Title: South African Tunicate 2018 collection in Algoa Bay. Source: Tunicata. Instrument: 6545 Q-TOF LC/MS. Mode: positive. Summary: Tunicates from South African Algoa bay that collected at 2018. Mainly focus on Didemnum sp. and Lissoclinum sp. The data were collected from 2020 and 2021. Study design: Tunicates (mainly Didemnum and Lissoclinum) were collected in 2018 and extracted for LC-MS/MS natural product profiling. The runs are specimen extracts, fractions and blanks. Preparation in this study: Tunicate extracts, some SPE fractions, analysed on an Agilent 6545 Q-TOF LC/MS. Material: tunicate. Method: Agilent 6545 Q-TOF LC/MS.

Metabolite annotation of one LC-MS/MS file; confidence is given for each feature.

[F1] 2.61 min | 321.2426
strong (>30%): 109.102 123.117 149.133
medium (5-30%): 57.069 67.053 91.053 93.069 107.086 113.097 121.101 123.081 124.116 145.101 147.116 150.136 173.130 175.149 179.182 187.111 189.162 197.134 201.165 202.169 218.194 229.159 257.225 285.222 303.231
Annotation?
Composition C20H33O3+; not identified further. Confidence 1.00.
Peak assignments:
- 57.069 = C4H9+
- 93.069 = C7H9+
- 107.086 = C8H11+
- 121.101 = C9H13+
- 123.081 = C8H11O+
- 123.117 = C9H15+
- 145.101 = C11H13+
- 147.116 = C11H15+
- 149.133 = C11H17+
- 175.149 = C13H19+
- 257.225 = C19H29+
- 285.222 = C20H29O+
- 303.231 = C20H31O2+

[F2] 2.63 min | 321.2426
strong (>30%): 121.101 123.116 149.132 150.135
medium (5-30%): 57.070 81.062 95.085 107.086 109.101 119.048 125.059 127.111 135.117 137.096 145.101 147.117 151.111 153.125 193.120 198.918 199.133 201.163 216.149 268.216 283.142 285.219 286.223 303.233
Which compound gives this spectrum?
Composition C20H33O3+; not identified further. Confidence 1.00.
Peak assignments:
- 57.070 = C4H9+
- 95.085 = C7H11+
- 107.086 = C8H11+
- 109.101 = C8H13+
- 121.101 = C9H13+
- 125.059 = C7H9O2+
- 127.111 = C8H15O+
- 135.117 = C10H15+
- 137.096 = C9H13O+
- 145.101 = C11H13+
- 147.117 = C11H15+
- 149.132 = C11H17+
- 151.111 = C10H15O+
- 199.133 = C11H19O3+
- 201.163 = C15H21+
- 303.233 = C20H31O2+

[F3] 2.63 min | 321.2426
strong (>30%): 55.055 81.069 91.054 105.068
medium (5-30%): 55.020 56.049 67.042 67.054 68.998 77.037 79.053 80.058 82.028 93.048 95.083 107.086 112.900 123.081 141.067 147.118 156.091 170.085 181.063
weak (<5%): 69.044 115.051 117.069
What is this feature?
Composition C20H33O3+; not identified further. Confidence 1.00.
Peak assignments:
- 55.055 = C4H7+
- 67.054 = C5H7+
- 81.069 = C6H9+
- 91.054 = C7H7+
- 107.086 = C8H11+
- 123.081 = C8H11O+

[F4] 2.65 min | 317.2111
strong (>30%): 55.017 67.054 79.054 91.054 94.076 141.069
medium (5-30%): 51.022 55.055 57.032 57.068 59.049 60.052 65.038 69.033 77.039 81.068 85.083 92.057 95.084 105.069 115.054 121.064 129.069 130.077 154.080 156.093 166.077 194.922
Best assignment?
Composition C20H29O3+; not identified further. Confidence 0.99.
Peak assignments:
- 51.022 = C4H3+
- 55.017 = C3H3O+
- 55.055 = C4H7+
- 59.049 = C3H7O+
- 65.038 = C5H5+
- 67.054 = C5H7+
- 69.033 = C4H5O+
- 77.039 = C6H5+
- 79.054 = C6H7+
- 91.054 = C7H7+
- 105.069 = C8H9+
- 115.054 = C9H7+
- 121.064 = C8H9O+
- 129.069 = C10H9+
- 141.069 = C11H9+
- 156.093 = C12H12+•
- 166.077 = C13H10+•
Ranked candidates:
- PGI2, CCCCCC(O)C=CC1C(O)CC2OC(=CCCCC(=O)O)CC21 as [M+H-2H2O]+ 0.06
- 15-deoxy-PGJ2, CCCCCC=CC=C1C(=O)C=CC1CC=CCCCC(=O)O as [M+H]+ 0.04
- not listed 0.90

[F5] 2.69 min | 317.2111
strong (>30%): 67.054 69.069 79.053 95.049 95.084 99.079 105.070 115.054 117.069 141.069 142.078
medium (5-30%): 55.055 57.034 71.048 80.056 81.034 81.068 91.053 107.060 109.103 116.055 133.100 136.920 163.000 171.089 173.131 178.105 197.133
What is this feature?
Composition C20H29O3+; not identified further. Confidence 1.00.
Peak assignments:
- 55.055 = C4H7+
- 57.034 = C3H5O+
- 67.054 = C5H7+
- 69.069 = C5H9+
- 71.048 = C4H7O+
- 79.053 = C6H7+
- 81.034 = C5H5O+
- 91.053 = C7H7+
- 95.049 = C6H7O+
- 105.070 = C8H9+
- 115.054 = C9H7+
- 141.069 = C11H9+
- 142.078 = C11H10+•
- 173.131 = C13H17+
- 197.133 = C15H17+

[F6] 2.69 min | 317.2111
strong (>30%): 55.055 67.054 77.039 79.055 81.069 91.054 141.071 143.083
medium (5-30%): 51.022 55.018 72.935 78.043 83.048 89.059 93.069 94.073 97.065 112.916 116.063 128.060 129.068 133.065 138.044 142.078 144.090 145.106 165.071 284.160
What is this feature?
Composition C20H29O3+; not identified further. Confidence 0.99.
Peak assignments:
- 51.022 = C4H3+
- 55.018 = C3H3O+
- 55.055 = C4H7+
- 67.054 = C5H7+
- 77.039 = C6H5+
- 79.055 = C6H7+
- 91.054 = C7H7+
- 97.065 = C6H9O+
- 133.065 = C9H9O+
- 141.071 = C11H9+
- 142.078 = C11H10+•
Ranked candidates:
- PGI2, CCCCCC(O)C=CC1C(O)CC2OC(=CCCCC(=O)O)CC21 as [M+H-2H2O]+ 0.08
- CCCCCC=CCC1C=CC(=O)C1=CC1OC1CCCC=O as [M+H]+ 0.07
- 15-deoxy-PGJ2, CCCCCC=CC=C1C(=O)C=CC1CC=CCCCC(=O)O as [M+H]+ 0.05
- not listed 0.80

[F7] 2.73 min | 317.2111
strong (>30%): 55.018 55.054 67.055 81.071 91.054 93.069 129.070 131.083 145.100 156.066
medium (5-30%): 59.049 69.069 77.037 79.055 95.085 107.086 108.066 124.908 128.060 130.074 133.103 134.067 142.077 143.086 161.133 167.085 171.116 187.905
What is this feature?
Composition C20H29O3+; not identified further. Confidence 1.00.
Peak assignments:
- 55.018 = C3H3O+
- 55.054 = C4H7+
- 59.049 = C3H7O+
- 69.069 = C5H9+
- 79.055 = C6H7+
- 81.071 = C6H9+
- 91.054 = C7H7+
- 93.069 = C7H9+
- 95.085 = C7H11+
- 107.086 = C8H11+
- 129.070 = C10H9+
- 142.077 = C11H10+•
- 145.100 = C11H13+
- 161.133 = C12H17+
- 167.085 = C13H11+
- 171.116 = C13H15+
Ranked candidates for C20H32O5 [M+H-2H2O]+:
- PGI2, CCCCCC(O)C=CC1C(O)CC2OC(=CCCCC(=O)O)CC21 0.30
- Prostaglandin E2, CCCCCC(O)C=CC1C(O)CC(=O)C1CC=CCCCC(=O)O 0.05
- not listed 0.65

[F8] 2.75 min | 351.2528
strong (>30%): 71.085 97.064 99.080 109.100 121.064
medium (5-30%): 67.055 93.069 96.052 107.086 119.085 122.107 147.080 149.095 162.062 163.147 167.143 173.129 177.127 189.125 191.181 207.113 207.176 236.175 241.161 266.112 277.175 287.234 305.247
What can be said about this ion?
Composition C21H35O4+; not identified further. Confidence 0.98.
Peak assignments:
- 71.085 = C5H11+
- 97.064 = C6H9O+
- 99.080 = C6H11O+
- 107.086 = C8H11+
- 109.100 = C8H13+
- 119.085 = C9H11+
- 121.064 = C8H9O+
- 147.080 = C10H11O+
- 149.095 = C10H13O+
- 167.143 = C11H19O+
- 177.127 = C12H17O+
- 305.247 = C20H33O2+

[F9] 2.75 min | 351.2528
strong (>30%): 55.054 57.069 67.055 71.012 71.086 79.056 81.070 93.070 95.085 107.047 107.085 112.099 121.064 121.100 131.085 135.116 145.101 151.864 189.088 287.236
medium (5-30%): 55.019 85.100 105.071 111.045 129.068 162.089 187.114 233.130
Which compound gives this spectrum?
Composition C21H35O4+; not identified further. Confidence 1.00.
Peak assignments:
- 55.019 = C3H3O+
- 55.054 = C4H7+
- 67.055 = C5H7+
- 71.012 = C3H3O2+
- 71.086 = C5H11+
- 81.070 = C6H9+
- 85.100 = C6H13+
- 93.070 = C7H9+
- 95.085 = C7H11+
- 105.071 = C8H9+
- 107.085 = C8H11+
- 121.064 = C8H9O+
- 131.085 = C10H11+
- 145.101 = C11H13+
- 287.236 = C20H31O+

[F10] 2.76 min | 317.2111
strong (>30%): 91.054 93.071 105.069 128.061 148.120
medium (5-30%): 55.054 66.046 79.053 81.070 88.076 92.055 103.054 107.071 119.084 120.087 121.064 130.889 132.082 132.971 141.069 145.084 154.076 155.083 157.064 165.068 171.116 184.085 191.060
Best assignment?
Composition C20H29O3+; not identified further. Confidence 1.00.
Peak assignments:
- 55.054 = C4H7+
- 81.070 = C6H9+
- 91.054 = C7H7+
- 103.054 = C8H7+
- 105.069 = C8H9+
- 121.064 = C8H9O+
- 128.061 = C10H8+•
- 141.069 = C11H9+
- 157.064 = C11H9O+
- 171.116 = C13H15+

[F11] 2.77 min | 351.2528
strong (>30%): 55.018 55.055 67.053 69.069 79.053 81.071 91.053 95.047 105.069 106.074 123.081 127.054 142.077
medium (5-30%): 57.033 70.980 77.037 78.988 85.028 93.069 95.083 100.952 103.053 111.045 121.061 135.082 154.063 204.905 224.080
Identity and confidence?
Composition C21H35O4+; not identified further. Confidence 1.00.
Peak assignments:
- 55.018 = C3H3O+
- 55.055 = C4H7+
- 57.033 = C3H5O+
- 67.053 = C5H7+
- 69.069 = C5H9+
- 85.028 = C4H5O2+
- 91.053 = C7H7+
- 93.069 = C7H9+
- 105.069 = C8H9+
- 111.045 = C6H7O2+
- 123.081 = C8H11O+
- 127.054 = C10H7+
- 154.063 = C8H10O3+•

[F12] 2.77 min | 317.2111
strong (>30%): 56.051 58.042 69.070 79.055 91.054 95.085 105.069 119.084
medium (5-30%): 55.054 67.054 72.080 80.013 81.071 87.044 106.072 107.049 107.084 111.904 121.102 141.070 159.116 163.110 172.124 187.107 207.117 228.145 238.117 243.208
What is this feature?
Composition C20H29O3+; not identified further. Confidence 1.00.
Peak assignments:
- 55.054 = C4H7+
- 67.054 = C5H7+
- 69.070 = C5H9+
- 81.071 = C6H9+
- 87.044 = C4H7O2+
- 91.054 = C7H7+
- 95.085 = C7H11+
- 107.049 = C7H7O+
- 141.070 = C11H9+
- 159.116 = C12H15+
- 172.124 = C13H16+•

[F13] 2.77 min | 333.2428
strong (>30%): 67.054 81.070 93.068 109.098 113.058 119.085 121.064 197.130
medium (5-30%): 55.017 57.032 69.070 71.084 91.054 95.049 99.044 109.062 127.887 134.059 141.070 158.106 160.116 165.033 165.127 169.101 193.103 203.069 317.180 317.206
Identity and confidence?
Composition C21H33O3+; not identified further. Confidence 0.95.
Peak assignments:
- 55.017 = C3H3O+
- 67.054 = C5H7+
- 69.070 = C5H9+
- 81.070 = C6H9+
- 91.054 = C7H7+
- 95.049 = C6H7O+
- 99.044 = C5H7O2+
- 119.085 = C9H11+
- 121.064 = C8H9O+
- 141.070 = C11H9+
- 165.127 = C11H17O+
- 169.101 = C13H13+

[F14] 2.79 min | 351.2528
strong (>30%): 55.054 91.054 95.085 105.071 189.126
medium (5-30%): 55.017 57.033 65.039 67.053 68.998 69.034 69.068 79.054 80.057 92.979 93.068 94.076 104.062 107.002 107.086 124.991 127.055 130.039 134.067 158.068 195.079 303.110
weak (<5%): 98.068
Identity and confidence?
Composition C21H35O4+; not identified further. Confidence 0.99.
Peak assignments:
- 55.017 = C3H3O+
- 55.054 = C4H7+
- 57.033 = C3H5O+
- 65.039 = C5H5+
- 67.053 = C5H7+
- 68.998 = C3HO2+
- 69.034 = C4H5O+
- 79.054 = C6H7+
- 91.054 = C7H7+
- 95.085 = C7H11+
- 105.071 = C8H9+
- 107.086 = C8H11+
- 127.055 = C10H7+
- 189.126 = C13H17O+

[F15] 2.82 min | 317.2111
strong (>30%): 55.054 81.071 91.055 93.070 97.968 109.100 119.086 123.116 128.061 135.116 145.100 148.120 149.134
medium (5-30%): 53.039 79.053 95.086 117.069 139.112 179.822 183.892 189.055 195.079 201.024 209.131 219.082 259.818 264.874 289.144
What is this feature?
Composition C20H29O3+; not identified further. Confidence 0.99.
Peak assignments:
- 53.039 = C4H5+
- 55.054 = C4H7+
- 81.071 = C6H9+
- 91.055 = C7H7+
- 93.070 = C7H9+
- 95.086 = C7H11+
- 109.100 = C8H13+
- 119.086 = C9H11+
- 123.116 = C9H15+
- 128.061 = C10H8+•
- 139.112 = C9H15O+
- 145.100 = C11H13+
- 189.055 = C11H9O3+

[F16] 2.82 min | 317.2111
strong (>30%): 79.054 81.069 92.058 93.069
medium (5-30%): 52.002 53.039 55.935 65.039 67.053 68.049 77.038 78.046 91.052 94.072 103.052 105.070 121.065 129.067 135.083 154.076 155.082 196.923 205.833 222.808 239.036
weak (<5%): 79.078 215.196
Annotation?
Composition C20H29O3+; not identified further. Confidence 0.98.
Peak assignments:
- 53.039 = C4H5+
- 65.039 = C5H5+
- 77.038 = C6H5+
- 78.046 = C6H6+•
- 79.054 = C6H7+
- 81.069 = C6H9+
- 93.069 = C7H9+
- 105.070 = C8H9+
- 121.065 = C8H9O+

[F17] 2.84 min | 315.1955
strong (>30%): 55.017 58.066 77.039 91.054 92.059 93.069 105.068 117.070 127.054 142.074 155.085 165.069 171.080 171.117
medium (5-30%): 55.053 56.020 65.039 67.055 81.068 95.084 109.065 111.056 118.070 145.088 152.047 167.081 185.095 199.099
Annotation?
Composition C20H27O3+; not identified further. Confidence 0.99.
Peak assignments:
- 55.017 = C3H3O+
- 55.053 = C4H7+
- 65.039 = C5H5+
- 67.055 = C5H7+
- 77.039 = C6H5+
- 91.054 = C7H7+
- 93.069 = C7H9+
- 109.065 = C7H9O+
- 117.070 = C9H9+
- 127.054 = C10H7+
- 152.047 = C8H8O3+•
- 155.085 = C12H11+
- 171.080 = C12H11O+
- 171.117 = C13H15+

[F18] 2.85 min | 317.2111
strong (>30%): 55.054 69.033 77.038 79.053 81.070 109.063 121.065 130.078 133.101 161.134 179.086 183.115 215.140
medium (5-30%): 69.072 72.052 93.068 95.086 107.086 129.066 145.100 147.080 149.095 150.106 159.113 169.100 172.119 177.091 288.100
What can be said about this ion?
Composition C20H29O3+; not identified further. Confidence 1.00.
Peak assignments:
- 55.054 = C4H7+
- 69.033 = C4H5O+
- 77.038 = C6H5+
- 79.053 = C6H7+
- 81.070 = C6H9+
- 95.086 = C7H11+
- 107.086 = C8H11+
- 121.065 = C8H9O+
- 130.078 = C10H10+•
- 133.101 = C10H13+
- 145.100 = C11H13+
- 147.080 = C10H11O+
- 177.091 = C11H13O2+
Ranked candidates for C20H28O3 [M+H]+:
- 5,6-epoxyretinoate, CC(C=CC12OC1(C)CCCC2(C)C)=CC=CC(C)=CC(=O)O 0.06
- hydroxyretinoate, CC(C=CC1=C(C)C(O)CCC1(C)C)=CC=CC(C)=CC(=O)O 0.05
- not listed 0.89

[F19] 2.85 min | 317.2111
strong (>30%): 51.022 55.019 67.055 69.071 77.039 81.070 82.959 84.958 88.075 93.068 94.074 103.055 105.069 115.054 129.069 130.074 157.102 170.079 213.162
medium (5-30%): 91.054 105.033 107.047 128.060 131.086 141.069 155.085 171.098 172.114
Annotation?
Composition C20H29O3+; not identified further. Confidence 0.99.
Peak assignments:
- 51.022 = C4H3+
- 55.019 = C3H3O+
- 67.055 = C5H7+
- 69.071 = C5H9+
- 77.039 = C6H5+
- 81.070 = C6H9+
- 91.054 = C7H7+
- 103.055 = C8H7+
- 105.033 = C7H5O+
- 105.069 = C8H9+
- 115.054 = C9H7+
- 131.086 = C10H11+
- 141.069 = C11H9+
- 155.085 = C12H11+
- 157.102 = C12H13+

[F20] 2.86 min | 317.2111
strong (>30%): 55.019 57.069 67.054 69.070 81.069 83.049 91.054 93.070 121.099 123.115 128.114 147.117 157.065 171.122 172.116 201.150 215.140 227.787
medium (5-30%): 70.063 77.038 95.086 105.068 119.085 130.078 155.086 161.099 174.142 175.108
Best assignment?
Composition C20H29O3+; not identified further. Confidence 0.99.
Peak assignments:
- 57.069 = C4H9+
- 67.054 = C5H7+
- 69.070 = C5H9+
- 77.038 = C6H5+
- 81.069 = C6H9+
- 83.049 = C5H7O+
- 91.054 = C7H7+
- 93.070 = C7H9+
- 95.086 = C7H11+
- 119.085 = C9H11+
- 130.078 = C10H10+•
- 147.117 = C11H15+
- 155.086 = C12H11+
- 157.065 = C11H9O+
Ranked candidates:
- 5,6-epoxyretinoate, CC(C=CC12OC1(C)CCCC2(C)C)=CC=CC(C)=CC(=O)O as [M+H]+ 0.06
- PGI2, CCCCCC(O)C=CC1C(O)CC2OC(=CCCCC(=O)O)CC21 as [M+H-2H2O]+ 0.05
- CC(C=CC=C(C)C1C=C2C(C)(C)CCCC2(C)O1)=CC(=O)O as [M+H]+ 0.03
- not listed 0.86
